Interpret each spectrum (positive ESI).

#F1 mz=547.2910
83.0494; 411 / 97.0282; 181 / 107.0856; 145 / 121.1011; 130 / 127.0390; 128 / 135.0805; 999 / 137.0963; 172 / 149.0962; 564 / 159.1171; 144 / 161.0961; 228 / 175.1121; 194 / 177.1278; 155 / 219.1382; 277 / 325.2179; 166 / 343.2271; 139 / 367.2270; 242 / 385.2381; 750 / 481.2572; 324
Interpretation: The ion is C30H43O9+. Class: Steroids and steroid derivatives. (p = 0.97). Elutes at 2.9 min.
Peak formulas, by exact mass: 83.0494 C5H7O+; 97.0282 C5H5O2+; 107.0856 C8H11+; 121.1011 C9H13+; 127.0390 C6H7O3+; 135.0805 C9H11O+; 137.0963 C9H13O+; 149.0962 C10H13O+; 159.1171 C12H15+; 161.0961 C11H13O+; 175.1121 C12H15O+; 177.1278 C12H17O+; 219.1382 C14H19O2+; 325.2179 C22H29O2+; 343.2271 C22H31O3+; 367.2270 C24H31O3+; 385.2381 C24H33O4+; 481.2572 C29H37O6+ loss of CH6O3

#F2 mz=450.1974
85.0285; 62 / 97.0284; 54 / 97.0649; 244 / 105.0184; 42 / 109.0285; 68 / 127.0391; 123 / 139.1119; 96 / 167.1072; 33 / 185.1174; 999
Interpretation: Ion C19H32NO11+, likely [M+NH4]+ of C19H28O11; structure open. (p = 0.99). Elutes at 2.9 min.
Peak formulas, by exact mass: 85.0285 C4H5O2+; 97.0284 C5H5O2+; 97.0649 C6H9O+; 105.0184 C3H5O4+; 109.0285 C6H5O2+; 127.0391 C6H7O3+; 139.1119 C9H15O+; 185.1174 C10H17O3+

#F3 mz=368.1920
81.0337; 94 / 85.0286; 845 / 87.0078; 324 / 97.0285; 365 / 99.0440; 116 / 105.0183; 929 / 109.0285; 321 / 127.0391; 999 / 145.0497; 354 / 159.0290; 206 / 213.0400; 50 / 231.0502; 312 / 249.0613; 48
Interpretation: Ion C15H30NO9+, likely [M+NH4]+ of C15H26O9; structure open. (p = 1.00). Elutes at 3.0 min.
Peak formulas, by exact mass: 81.0337 C5H5O+; 85.0286 C4H5O2+; 87.0078 C3H3O3+; 97.0285 C5H5O2+; 99.0440 C5H7O2+; 105.0183 C3H5O4+; 109.0285 C6H5O2+; 127.0391 C6H7O3+; 145.0497 C6H9O4+; 159.0290 C6H7O5+
Structure candidates for C15H26O9 [M+NH4]+, most likely first: 0.18 CCCCCCOC1OC(COC(=O)CC(=O)O)C(O)C(O)C1O (in silico); 0.82 none of these

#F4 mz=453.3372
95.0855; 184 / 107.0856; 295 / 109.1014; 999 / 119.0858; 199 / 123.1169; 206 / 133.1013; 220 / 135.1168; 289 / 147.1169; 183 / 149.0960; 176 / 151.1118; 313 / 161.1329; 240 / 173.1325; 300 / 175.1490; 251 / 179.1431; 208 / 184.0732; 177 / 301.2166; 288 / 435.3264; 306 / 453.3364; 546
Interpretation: The ion is C30H45O3+. (p = 1.00). Elutes at 3.0 min.
Peak formulas, by exact mass: 95.0855 C7H11+; 107.0856 C8H11+; 109.1014 C8H13+; 119.0858 C9H11+; 123.1169 C9H15+; 133.1013 C10H13+; 135.1168 C10H15+; 147.1169 C11H15+; 149.0960 C10H13O+; 151.1118 C10H15O+; 161.1329 C12H17+; 173.1325 C13H17+; 175.1490 C13H19+; 179.1431 C12H19O+; 301.2166 C20H29O2+; 435.3264 C30H43O2+ loss of H2O; 453.3364 C30H45O3+ (precursor)

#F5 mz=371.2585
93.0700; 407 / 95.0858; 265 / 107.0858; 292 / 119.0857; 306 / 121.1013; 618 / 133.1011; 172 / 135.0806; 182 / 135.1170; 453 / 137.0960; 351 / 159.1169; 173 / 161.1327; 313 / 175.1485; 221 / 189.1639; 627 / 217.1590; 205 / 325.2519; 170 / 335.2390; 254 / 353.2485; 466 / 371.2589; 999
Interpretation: The ion is C24H35O3+. (p = 1.00). Elutes at 3.0 min.
Peak formulas, by exact mass: 93.0700 C7H9+; 95.0858 C7H11+; 107.0858 C8H11+; 119.0857 C9H11+; 121.1013 C9H13+; 133.1011 C10H13+; 135.0806 C9H11O+; 135.1170 C10H15+; 137.0960 C9H13O+; 159.1169 C12H15+; 161.1327 C12H17+; 175.1485 C13H19+; 189.1639 C14H21+; 217.1590 C15H21O+; 325.2519 C23H33O+ loss of CH2O2; 353.2485 C24H33O2+ loss of H2O; 371.2589 C24H35O3+ (precursor)

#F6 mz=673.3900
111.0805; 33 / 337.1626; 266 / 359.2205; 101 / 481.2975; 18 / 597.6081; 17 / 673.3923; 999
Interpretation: The ion is C36H58NaO10+. (p = 0.98). Elutes at 3.0 min.
Peak formulas, by exact mass: 111.0805 C7H11O+; 337.1626 C16H26NaO6+; 673.3923 C36H58NaO10+ (precursor)

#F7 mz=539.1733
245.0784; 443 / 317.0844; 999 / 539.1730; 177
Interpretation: Ion C23H32NaO13+, likely [M+Na]+ of C23H32O13; structure open. (p = 1.00). Elutes at 3.0 min.
Peak formulas, by exact mass: 245.0784 C12H14NaO4+; 317.0844 C11H18NaO9+; 539.1730 C23H32NaO13+ (precursor)

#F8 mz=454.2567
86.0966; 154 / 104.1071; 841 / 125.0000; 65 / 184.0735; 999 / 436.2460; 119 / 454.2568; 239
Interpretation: Ion C20H41NO8P+, likely [M+H]+ of C20H40NO8P; structure open. (p = 0.95). Elutes at 3.0 min.
Peak formulas, by exact mass: 86.0966 C5H12N+; 104.1071 C5H14NO+; 125.0000 C2H6O4P+; 184.0735 C5H15NO4P+; 436.2460 C20H39NO7P+ loss of H2O; 454.2568 C20H41NO8P+ (precursor)

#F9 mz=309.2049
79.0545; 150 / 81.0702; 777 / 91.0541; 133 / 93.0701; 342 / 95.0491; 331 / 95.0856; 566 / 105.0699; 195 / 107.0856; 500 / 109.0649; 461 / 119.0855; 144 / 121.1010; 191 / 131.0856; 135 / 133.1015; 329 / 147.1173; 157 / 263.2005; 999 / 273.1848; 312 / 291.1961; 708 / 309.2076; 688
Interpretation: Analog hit: FA 18:2;O3 | [M+H-2H2O]+ | delta +15.9949 | +O. (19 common, 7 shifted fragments) Ion formula C18H29O4+. The scaffold is a hypothesis. Elutes at 3.1 min.
Peak formulas, by exact mass: 79.0545 C6H7+; 81.0702 C6H9+; 91.0541 C7H7+; 93.0701 C7H9+; 95.0491 C6H7O+; 95.0856 C7H11+; 105.0699 C8H9+; 107.0856 C8H11+; 109.0649 C7H9O+; 119.0855 C9H11+; 121.1010 C9H13+; 131.0856 C10H11+; 133.1015 C10H13+; 147.1173 C11H15+; 263.2005 C17H27O2+ loss of CH2O2; 273.1848 C18H25O2+ loss of 2 H2O; 291.1961 C18H27O3+ loss of H2O; 309.2076 C18H29O4+ (precursor)

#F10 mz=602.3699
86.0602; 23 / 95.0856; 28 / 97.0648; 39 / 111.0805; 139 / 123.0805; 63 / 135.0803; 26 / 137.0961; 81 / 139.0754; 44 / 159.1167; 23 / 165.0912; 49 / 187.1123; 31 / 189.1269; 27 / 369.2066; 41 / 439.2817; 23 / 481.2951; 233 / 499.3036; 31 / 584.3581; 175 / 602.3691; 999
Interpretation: The ion is C34H52NO8+. (p = 0.92). Elutes at 3.1 min.
Peak formulas, by exact mass: 86.0602 C4H8NO+; 95.0856 C7H11+; 97.0648 C6H9O+; 111.0805 C7H11O+; 123.0805 C8H11O+; 135.0803 C9H11O+; 137.0961 C9H13O+; 139.0754 C8H11O2+; 159.1167 C12H15+; 165.0912 C10H13O2+; 187.1123 C13H15O+; 189.1269 C13H17O+; 369.2066 C23H29O4+; 481.2951 C30H41O5+; 499.3036 C30H43O6+; 584.3581 C34H50NO7+ loss of H2O; 602.3691 C34H52NO8+ (precursor)

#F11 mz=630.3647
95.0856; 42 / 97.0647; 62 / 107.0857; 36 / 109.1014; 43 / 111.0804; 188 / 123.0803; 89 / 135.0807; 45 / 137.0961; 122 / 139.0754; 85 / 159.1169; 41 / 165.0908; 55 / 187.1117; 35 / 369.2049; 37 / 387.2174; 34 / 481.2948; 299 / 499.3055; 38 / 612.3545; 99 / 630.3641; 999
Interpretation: Ion formula probably C35H52NO9+. Another ion of the same compound would help confirm this. (p = 0.66). Elutes at 3.2 min.
Peak formulas, by exact mass: 95.0856 C7H11+; 97.0647 C6H9O+; 107.0857 C8H11+; 109.1014 C8H13+; 111.0804 C7H11O+; 123.0803 C8H11O+; 135.0807 C9H11O+; 137.0961 C9H13O+; 139.0754 C8H11O2+; 159.1169 C12H15+; 165.0908 C10H13O2+; 187.1117 C13H15O+; 369.2049 C23H29O4+; 387.2174 C23H31O5+; 481.2948 C30H41O5+; 499.3055 C30H43O6+; 612.3545 C35H50NO8+ loss of H2O; 630.3641 C35H52NO9+ (precursor)

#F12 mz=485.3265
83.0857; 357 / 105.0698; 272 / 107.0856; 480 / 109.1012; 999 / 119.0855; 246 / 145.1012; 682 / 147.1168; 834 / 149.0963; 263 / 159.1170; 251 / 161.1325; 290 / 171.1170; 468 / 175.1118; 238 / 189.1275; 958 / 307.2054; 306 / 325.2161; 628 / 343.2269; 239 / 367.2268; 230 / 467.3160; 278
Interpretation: The ion is C30H45O5+. (p = 1.00). Elutes at 3.2 min.
Peak formulas, by exact mass: 83.0857 C6H11+; 105.0698 C8H9+; 107.0856 C8H11+; 109.1012 C8H13+; 119.0855 C9H11+; 145.1012 C11H13+; 147.1168 C11H15+; 149.0963 C10H13O+; 159.1170 C12H15+; 161.1325 C12H17+; 171.1170 C13H15+; 175.1118 C12H15O+; 189.1275 C13H17O+; 307.2054 C22H27O+; 325.2161 C22H29O2+; 343.2269 C22H31O3+; 367.2268 C24H31O3+; 467.3160 C30H43O4+ loss of H2O

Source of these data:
Organism or sample type: Cucumis melo
Instrument: Q Exactive
Time: 5 days
Material: root, start section
Treatment: Bacillus subtilis 3610
Title: bacterized roots
